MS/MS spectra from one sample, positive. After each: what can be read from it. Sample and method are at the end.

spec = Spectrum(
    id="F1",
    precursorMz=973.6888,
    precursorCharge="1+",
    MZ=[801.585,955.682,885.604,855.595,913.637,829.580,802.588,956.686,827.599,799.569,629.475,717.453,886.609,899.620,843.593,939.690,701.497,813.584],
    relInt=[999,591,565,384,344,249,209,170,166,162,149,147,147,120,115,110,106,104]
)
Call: No confident match or formula. Eluted at 8.8 min.

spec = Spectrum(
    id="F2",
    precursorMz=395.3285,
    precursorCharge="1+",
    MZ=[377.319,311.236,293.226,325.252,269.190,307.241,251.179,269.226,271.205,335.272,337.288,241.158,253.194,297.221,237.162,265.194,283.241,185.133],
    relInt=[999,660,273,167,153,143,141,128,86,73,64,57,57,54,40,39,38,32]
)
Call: The ion is C28H43O+. Class: Steroids and steroid derivatives. Confidence 1.00. Eluted at 6.6 min.
Annotated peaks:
- 237.162: C18H21+
- 241.158: C17H21O+
- 251.179: C19H23+
- 253.194: C19H25+
- 269.190: C19H25O+
- 269.226: C20H29+
- 271.205: C19H27O+
- 293.226: C22H29+
- 297.221: C21H29O+ (loss of C7H14)
- 307.241: C23H31+ (loss of C5H12O)
- 311.236: C22H31O+ (loss of C6H12)
- 325.252: C23H33O+ (loss of C5H10)
- 335.272: C25H35+ (loss of C3H8O)
- 337.288: C25H37+ (loss of C3H6O)
- 377.319: C28H41+ (loss of H2O)

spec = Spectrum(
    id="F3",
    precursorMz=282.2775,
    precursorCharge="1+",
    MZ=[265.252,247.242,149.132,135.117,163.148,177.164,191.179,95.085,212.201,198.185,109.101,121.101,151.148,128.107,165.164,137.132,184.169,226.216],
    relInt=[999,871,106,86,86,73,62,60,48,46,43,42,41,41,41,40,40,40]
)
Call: The ion is C18H36NO+. Class: Fatty Acyls. Confidence 1.00. Eluted at 6.4 min.
Annotated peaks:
- 95.085: C7H11+
- 109.101: C8H13+
- 121.101: C9H13+
- 128.107: C7H14NO+
- 135.117: C10H15+
- 137.132: C10H17+
- 149.132: C11H17+
- 151.148: C11H19+
- 165.164: C12H21+
- 184.169: C11H22NO+ (loss of C7H14)
- 198.185: C12H24NO+ (loss of C6H12)
- 212.201: C13H26NO+ (loss of C5H10)
- 247.242: C18H31+ (loss of H2O + NH3)
- 265.252: C18H33O+ (loss of NH3)

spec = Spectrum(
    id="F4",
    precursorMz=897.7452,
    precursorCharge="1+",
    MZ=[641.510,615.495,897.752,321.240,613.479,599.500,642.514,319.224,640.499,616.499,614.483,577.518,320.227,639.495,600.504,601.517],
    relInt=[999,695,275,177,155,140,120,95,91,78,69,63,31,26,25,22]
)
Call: Tentative composition C55H102NaO7+. Eluted at 7.0 min.
Annotated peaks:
- 319.224: C18H32NaO3+
- 321.240: C18H34NaO3+
- 577.518: C37H69O4+
- 613.479: C37H66NaO5+
- 615.495: C37H68NaO5+
- 641.510: C39H70NaO5+
- 897.752: precursor

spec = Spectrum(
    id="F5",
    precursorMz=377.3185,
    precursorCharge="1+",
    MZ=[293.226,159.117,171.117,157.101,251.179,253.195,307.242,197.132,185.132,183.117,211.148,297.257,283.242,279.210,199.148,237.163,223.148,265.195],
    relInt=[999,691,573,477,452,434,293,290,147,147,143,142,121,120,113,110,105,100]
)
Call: The ion is C28H41+. Class: Steroids and steroid derivatives. Confidence 0.98. May be an in-source fragment of F2. Eluted at 6.6 min.
Annotated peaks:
- 157.101: C12H13+
- 159.117: C12H15+
- 171.117: C13H15+
- 183.117: C14H15+
- 185.132: C14H17+
- 197.132: C15H17+
- 199.148: C15H19+
- 211.148: C16H19+
- 223.148: C17H19+
- 237.163: C18H21+
- 251.179: C19H23+
- 253.195: C19H25+
- 265.195: C20H25+
- 279.210: C21H27+ (loss of C7H14)
- 283.242: C21H31+ (loss of C7H10)
- 293.226: C22H29+ (loss of C6H12)
- 297.257: C22H33+ (loss of C6H8)
- 307.242: C23H31+ (loss of C5H10)

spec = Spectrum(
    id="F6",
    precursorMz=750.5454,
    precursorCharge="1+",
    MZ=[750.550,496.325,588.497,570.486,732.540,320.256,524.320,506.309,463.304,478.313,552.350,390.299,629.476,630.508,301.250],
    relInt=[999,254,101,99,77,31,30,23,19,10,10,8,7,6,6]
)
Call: Lipid HexCer 35:2;O3 (C41H77NO9, [M+Na]+); chains and positions are not fixed. Confidence 0.94. Eluted at 8.5 min.
Annotated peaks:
- 320.256: C18H35NNaO2+
- 463.304: C25H44NaO6+
- 478.313: C25H45NNaO6+
- 506.309: C26H45NNaO7+
- 524.320: C26H47NNaO8+
- 570.486: C35H65NNaO3+
- 750.550: precursor

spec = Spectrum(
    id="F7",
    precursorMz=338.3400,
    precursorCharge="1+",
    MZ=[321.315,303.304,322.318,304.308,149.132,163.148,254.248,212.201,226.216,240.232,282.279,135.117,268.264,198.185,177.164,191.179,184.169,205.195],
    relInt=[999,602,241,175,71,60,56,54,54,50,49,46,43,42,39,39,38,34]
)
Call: The ion is C22H44NO+. Class: Fatty Acyls. Confidence 1.00. Eluted at 7.4 min.
Annotated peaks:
- 135.117: C10H15+
- 149.132: C11H17+
- 163.148: C12H19+
- 198.185: C12H24NO+
- 212.201: C13H26NO+
- 226.216: C14H28NO+
- 240.232: C15H30NO+ (loss of C7H14)
- 254.248: C16H32NO+ (loss of C6H12)
- 268.264: C17H34NO+ (loss of C5H10)
- 282.279: C18H36NO+ (loss of C4H8)
- 303.304: C22H39+ (loss of H2O + NH3)
- 321.315: C22H41O+ (loss of NH3)

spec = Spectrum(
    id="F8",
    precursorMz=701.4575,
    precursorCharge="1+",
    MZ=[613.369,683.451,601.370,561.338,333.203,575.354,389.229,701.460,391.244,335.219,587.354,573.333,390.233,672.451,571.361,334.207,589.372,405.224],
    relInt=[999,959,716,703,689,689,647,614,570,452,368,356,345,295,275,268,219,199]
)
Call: Not annotated. Eluted at 6.3 min.

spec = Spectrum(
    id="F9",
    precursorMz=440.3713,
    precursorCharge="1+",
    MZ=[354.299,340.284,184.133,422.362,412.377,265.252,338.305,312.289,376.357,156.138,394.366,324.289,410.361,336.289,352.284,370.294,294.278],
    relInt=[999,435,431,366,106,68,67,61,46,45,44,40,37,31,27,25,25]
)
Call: The ion is C26H50NO4+. Confidence 0.95. Eluted at 7.4 min.
Annotated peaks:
- 156.138: C9H18NO+
- 184.133: C10H18NO2+
- 265.252: C18H33O+
- 312.289: C19H38NO2+
- 338.305: C21H40NO2+
- 340.284: C20H38NO3+
- 354.299: C21H40NO3+ (loss of C5H10O)
- 376.357: C25H46NO+ (loss of CH2O2 + H2O)
- 412.377: C25H50NO3+ (loss of CO)
- 422.362: C26H48NO3+ (loss of H2O)

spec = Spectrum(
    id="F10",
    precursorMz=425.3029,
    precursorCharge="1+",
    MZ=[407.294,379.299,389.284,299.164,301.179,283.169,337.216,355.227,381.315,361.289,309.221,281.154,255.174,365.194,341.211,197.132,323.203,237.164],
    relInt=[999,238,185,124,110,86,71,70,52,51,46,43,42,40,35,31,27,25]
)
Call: The ion is C28H41O3+. Confidence 1.00. Eluted at 6.1 min.
Annotated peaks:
- 255.174: C18H23O+
- 281.154: C19H21O2+
- 283.169: C19H23O2+
- 299.164: C19H23O3+
- 301.179: C19H25O3+
- 309.221: C22H29O+
- 337.216: C23H29O2+ (loss of C5H12O)
- 355.227: C23H31O3+ (loss of C5H10)
- 361.289: C27H37+ (loss of CH2O2 + H2O)
- 379.299: C27H39O+ (loss of CH2O2)
- 381.315: C27H41O+ (loss of CO2)
- 389.284: C28H37O+ (loss of 2 H2O)
- 407.294: C28H39O2+ (loss of H2O)

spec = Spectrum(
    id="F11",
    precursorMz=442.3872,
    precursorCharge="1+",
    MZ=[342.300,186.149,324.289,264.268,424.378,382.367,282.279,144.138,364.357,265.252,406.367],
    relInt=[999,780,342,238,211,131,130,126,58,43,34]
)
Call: C26H52NO4+; most likely C26H51NO4 as [M+H]+. No structure assigned. Confidence 0.94. Eluted at 6.2 min.
Annotated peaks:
- 144.138: C8H18NO+
- 186.149: C10H20NO2+
- 264.268: C18H34N+
- 265.252: C18H33O+
- 282.279: C18H36NO+
- 324.289: C20H38NO2+
- 342.300: C20H40NO3+
- 364.357: C24H46NO+ (loss of C2H6O3)
- 382.367: C24H48NO2+ (loss of C2H4O2)
- 424.378: C26H50NO3+ (loss of H2O)

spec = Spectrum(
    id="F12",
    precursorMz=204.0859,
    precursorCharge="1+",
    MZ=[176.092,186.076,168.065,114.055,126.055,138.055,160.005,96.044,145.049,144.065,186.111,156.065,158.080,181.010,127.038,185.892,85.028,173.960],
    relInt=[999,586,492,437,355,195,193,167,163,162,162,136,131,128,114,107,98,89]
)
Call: The ion is C8H14NO5+. Confidence 1.00. Eluted at 9.2 min.
Annotated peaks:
- 85.028: C4H5O2+
- 96.044: C5H6NO+
- 114.055: C5H8NO2+ (loss of C3H6O3)
- 126.055: C6H8NO2+ (loss of C2H6O3)
- 138.055: C7H8NO2+ (loss of CH6O3)
- 144.065: C6H10NO3+ (loss of C2H4O2)
- 145.049: C6H9O4+ (loss of C2H5NO)
- 156.065: C7H10NO3+ (loss of CH4O2)
- 158.080: C7H12NO3+ (loss of CH2O2)
- 168.065: C8H10NO3+ (loss of 2 H2O)
- 176.092: C7H14NO4+ (loss of CO)
- 186.076: C8H12NO4+ (loss of H2O)
Chance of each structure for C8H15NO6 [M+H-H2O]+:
- CN(C=O)C1C(O)OC(CO)C(O)C1O 0.11
- something else 0.89

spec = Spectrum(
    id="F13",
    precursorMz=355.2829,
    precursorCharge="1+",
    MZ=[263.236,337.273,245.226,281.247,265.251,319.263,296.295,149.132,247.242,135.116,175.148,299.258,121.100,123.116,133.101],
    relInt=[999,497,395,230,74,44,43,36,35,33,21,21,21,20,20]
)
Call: C21H38O4, [M+H]+: MG 18:2 or an isomer (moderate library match). Double-bond position and branching are not determined. Class: monoacylglycerol. Eluted at 6.2 min.
Annotated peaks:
- 121.100: C9H13+
- 123.116: C9H15+
- 133.101: C10H13+
- 135.116: C10H15+
- 149.132: C11H17+
- 175.148: C13H19+
- 245.226: C18H29+
- 247.242: C18H31+
- 263.236: C18H31O+ (loss of C3H8O3)
- 281.247: C18H33O2+ (loss of C3H6O2)
- 337.273: C21H37O3+ (loss of H2O)

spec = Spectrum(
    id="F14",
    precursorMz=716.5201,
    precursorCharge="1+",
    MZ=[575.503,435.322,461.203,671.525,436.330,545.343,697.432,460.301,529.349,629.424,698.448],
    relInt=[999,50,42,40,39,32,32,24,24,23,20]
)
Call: Lipid: PE 34:2 (C39H74NO8P, [M+H]+). Eluted at 6.5 min.
Annotated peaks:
- 435.322: C23H48O5P+
- 575.503: C37H67O4+

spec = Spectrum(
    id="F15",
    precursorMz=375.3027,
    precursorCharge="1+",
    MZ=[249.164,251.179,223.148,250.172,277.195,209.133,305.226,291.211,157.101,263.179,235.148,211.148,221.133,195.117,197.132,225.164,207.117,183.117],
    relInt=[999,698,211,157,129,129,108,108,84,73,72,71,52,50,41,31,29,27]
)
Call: The ion is C28H39+. Confidence 0.98. Eluted at 6.6 min.
Annotated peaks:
- 157.101: C12H13+
- 195.117: C15H15+
- 197.132: C15H17+
- 209.133: C16H17+
- 211.148: C16H19+
- 221.133: C17H17+
- 223.148: C17H19+
- 235.148: C18H19+
- 249.164: C19H21+
- 250.172: C19H22+•
- 251.179: C19H23+
- 263.179: C20H23+
- 277.195: C21H25+ (loss of C7H14)
- 291.211: C22H27+ (loss of C6H12)
- 305.226: C23H29+ (loss of C5H10)

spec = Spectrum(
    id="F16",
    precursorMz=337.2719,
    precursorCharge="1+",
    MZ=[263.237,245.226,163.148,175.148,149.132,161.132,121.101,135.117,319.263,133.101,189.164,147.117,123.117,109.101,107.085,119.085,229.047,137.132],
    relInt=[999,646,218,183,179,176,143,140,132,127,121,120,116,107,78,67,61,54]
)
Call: The ion is C21H37O3+. Class: Fatty Acyls. Confidence 1.00. Possibly an in-source product of F13. Eluted at 6.2 min.
Annotated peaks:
- 107.085: C8H11+
- 109.101: C8H13+
- 119.085: C9H11+
- 121.101: C9H13+
- 123.117: C9H15+
- 133.101: C10H13+
- 135.117: C10H15+
- 137.132: C10H17+
- 147.117: C11H15+
- 149.132: C11H17+
- 161.132: C12H17+
- 163.148: C12H19+
- 175.148: C13H19+
- 189.164: C14H21+
- 245.226: C18H29+ (loss of C3H8O3)
- 263.237: C18H31O+ (loss of C3H6O2)
- 319.263: C21H35O2+ (loss of H2O)

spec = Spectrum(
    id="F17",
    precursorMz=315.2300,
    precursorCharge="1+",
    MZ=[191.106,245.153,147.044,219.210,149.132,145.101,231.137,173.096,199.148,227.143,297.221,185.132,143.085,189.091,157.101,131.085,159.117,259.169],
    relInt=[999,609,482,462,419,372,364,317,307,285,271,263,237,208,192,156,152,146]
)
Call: The ion is C21H31O2+. Confidence 0.99. Eluted at 6.1 min.
Annotated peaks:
- 131.085: C10H11+
- 143.085: C11H11+
- 145.101: C11H13+
- 147.044: C9H7O2+
- 149.132: C11H17+
- 157.101: C12H13+
- 159.117: C12H15+
- 173.096: C12H13O+
- 185.132: C14H17+
- 189.091: C12H13O2+
- 191.106: C12H15O2+
- 199.148: C15H19+
- 219.210: C16H27+ (loss of C5H4O2)
- 227.143: C16H19O+ (loss of C5H12O)
- 231.137: C15H19O2+ (loss of C6H12)
- 245.153: C16H21O2+ (loss of C5H10)
- 259.169: C17H23O2+ (loss of C4H8)
- 297.221: C21H29O+ (loss of H2O)

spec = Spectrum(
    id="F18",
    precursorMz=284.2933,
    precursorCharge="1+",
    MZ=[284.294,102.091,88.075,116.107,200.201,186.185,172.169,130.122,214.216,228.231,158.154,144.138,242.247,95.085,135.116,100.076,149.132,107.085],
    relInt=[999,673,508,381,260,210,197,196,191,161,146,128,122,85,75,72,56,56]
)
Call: C18H38NO+; most likely C18H37NO as [M+H]+. No structure assigned. Class: Fatty Acyls. Confidence 0.99. Eluted at 6.9 min.
Annotated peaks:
- 88.075: C4H10NO+
- 95.085: C7H11+
- 100.076: C5H10NO+
- 102.091: C5H12NO+
- 107.085: C8H11+
- 116.107: C6H14NO+
- 130.122: C7H16NO+
- 135.116: C10H15+
- 144.138: C8H18NO+
- 149.132: C11H17+
- 158.154: C9H20NO+
- 172.169: C10H22NO+
- 186.185: C11H24NO+ (loss of C7H14)
- 200.201: C12H26NO+ (loss of C6H12)
- 214.216: C13H28NO+ (loss of C5H10)
- 228.231: C14H30NO+ (loss of C4H8)
- 242.247: C15H32NO+ (loss of C3H6)
- 284.294: precursor

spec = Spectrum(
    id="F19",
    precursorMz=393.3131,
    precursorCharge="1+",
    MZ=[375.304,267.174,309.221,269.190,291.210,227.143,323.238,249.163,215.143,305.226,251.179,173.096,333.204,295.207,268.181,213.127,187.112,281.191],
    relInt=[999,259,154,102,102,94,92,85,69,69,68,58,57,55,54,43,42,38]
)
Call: Tentative composition C28H41O+. Confidence 0.63. Eluted at 6.8 min.
Annotated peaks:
- 173.096: C12H13O+
- 187.112: C13H15O+
- 213.127: C15H17O+
- 215.143: C15H19O+
- 227.143: C16H19O+
- 249.163: C19H21+
- 251.179: C19H23+
- 267.174: C19H23O+
- 269.190: C19H25O+
- 291.210: C22H27+
- 305.226: C23H29+ (loss of C5H12O)
- 309.221: C22H29O+ (loss of C6H12)
- 375.304: C28H39+ (loss of H2O)

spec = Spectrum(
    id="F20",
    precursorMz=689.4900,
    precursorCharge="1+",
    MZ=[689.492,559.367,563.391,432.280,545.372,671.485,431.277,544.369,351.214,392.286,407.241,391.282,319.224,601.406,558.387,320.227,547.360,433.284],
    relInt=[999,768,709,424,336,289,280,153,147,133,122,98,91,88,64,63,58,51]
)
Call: Unassigned. Eluted at 7.3 min.

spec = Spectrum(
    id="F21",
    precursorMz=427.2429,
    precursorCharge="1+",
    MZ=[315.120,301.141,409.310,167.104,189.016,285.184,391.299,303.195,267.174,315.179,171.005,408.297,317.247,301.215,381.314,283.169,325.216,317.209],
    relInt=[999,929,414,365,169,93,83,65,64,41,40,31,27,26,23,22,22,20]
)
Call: C24H36NaO5+; most likely C24H36O5 as [M+Na]+. No structure assigned. Class: Benzene and substituted derivatives. Confidence 0.95. Eluted at 6.2 min.
Annotated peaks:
- 167.104: C8H16NaO2+
- 189.016: C8H6NaO4+
- 267.174: C19H23O+
- 285.184: C19H25O2+
- 301.141: C16H22NaO4+
- 303.195: C19H27O3+
- 315.120: C16H20NaO5+
Chance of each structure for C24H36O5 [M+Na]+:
- 2-O-octanoyl 1-O-octyl benzene-1,2-dicarboxylate, CCCCCCCCOC(=O)c1ccccc1C(=O)OC(=O)CCCCCCC 0.07
- CCCCC(CC)COC(=O)c1ccccc1C(=O)OCC(CC)CCC(C)=O (in silico) 0.04
- something else 0.89

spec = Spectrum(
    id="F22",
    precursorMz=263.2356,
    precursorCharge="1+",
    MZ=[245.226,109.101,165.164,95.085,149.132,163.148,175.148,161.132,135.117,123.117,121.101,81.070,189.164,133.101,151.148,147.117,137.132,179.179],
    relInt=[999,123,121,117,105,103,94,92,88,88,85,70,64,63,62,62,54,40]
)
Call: The ion is C18H31O+. Class: Fatty Acyls. Confidence 1.00. May be an in-source fragment of F16. Eluted at 6.2 min.
Annotated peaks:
- 81.070: C6H9+
- 95.085: C7H11+
- 109.101: C8H13+
- 121.101: C9H13+
- 123.117: C9H15+
- 133.101: C10H13+
- 135.117: C10H15+
- 137.132: C10H17+
- 147.117: C11H15+
- 149.132: C11H17+
- 151.148: C11H19+
- 161.132: C12H17+
- 163.148: C12H19+
- 165.164: C12H21+ (loss of C6H10O)
- 175.148: C13H19+ (loss of C5H12O)
- 179.179: C13H23+ (loss of C5H8O)
- 189.164: C14H21+ (loss of C4H10O)
- 245.226: C18H29+ (loss of H2O)

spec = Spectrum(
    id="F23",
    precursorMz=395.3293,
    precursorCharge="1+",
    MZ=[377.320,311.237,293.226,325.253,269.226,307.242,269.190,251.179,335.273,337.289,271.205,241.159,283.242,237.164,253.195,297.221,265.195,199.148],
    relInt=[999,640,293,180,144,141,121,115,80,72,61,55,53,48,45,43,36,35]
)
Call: The ion is C28H43O+. Class: Steroids and steroid derivatives. Confidence 1.00. Eluted at 7.3 min.
Annotated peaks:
- 237.164: C18H21+
- 241.159: C17H21O+
- 251.179: C19H23+
- 253.195: C19H25+
- 269.190: C19H25O+
- 269.226: C20H29+
- 271.205: C19H27O+
- 283.242: C21H31+
- 293.226: C22H29+
- 297.221: C21H29O+ (loss of C7H14)
- 307.242: C23H31+ (loss of C5H12O)
- 311.237: C22H31O+ (loss of C6H12)
- 325.253: C23H33O+ (loss of C5H10)
- 335.273: C25H35+ (loss of C3H8O)
- 337.289: C25H37+ (loss of C3H6O)
- 377.320: C28H41+ (loss of H2O)

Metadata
Organism: Aspergillus sp. 3G and Phellinus noxius
Instrument: LTQ Orbitrap Elite
Study design: Aspergillus strain 3G was cocultured with the wood-rotting fungus Phellinus noxius and the extract was analysed by LC-MS/MS. The dataset supports molecular networking, with fellutamides as a keyword of interest.
Preparation in this study: Coculture extract analysed by LC-MS/MS on an LTQ Orbitrap Elite in positive mode.
Strain: 3G
Treatment: co-culture with Phellinus noxius
Method: positive mode, LTQ Orbitrap Elite
Dataset: Aspergillus 3G cocultured with Phellinus noxius
Repository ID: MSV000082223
